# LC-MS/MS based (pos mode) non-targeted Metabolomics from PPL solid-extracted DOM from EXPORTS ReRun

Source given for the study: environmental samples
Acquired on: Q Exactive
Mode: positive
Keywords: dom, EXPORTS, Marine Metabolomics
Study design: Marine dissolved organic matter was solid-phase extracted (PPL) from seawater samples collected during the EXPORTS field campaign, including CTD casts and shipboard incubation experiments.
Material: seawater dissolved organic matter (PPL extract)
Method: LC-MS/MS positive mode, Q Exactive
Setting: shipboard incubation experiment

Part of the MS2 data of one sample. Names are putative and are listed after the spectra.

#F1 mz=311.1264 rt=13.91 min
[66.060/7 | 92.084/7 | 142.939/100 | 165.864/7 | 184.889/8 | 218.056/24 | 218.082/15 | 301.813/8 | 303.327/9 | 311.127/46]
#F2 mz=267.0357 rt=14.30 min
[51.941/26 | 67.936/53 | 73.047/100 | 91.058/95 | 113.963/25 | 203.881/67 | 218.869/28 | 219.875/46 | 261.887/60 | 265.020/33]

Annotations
F1 (311.1264): Unknown.
F2 (267.0357): No confident match or formula.
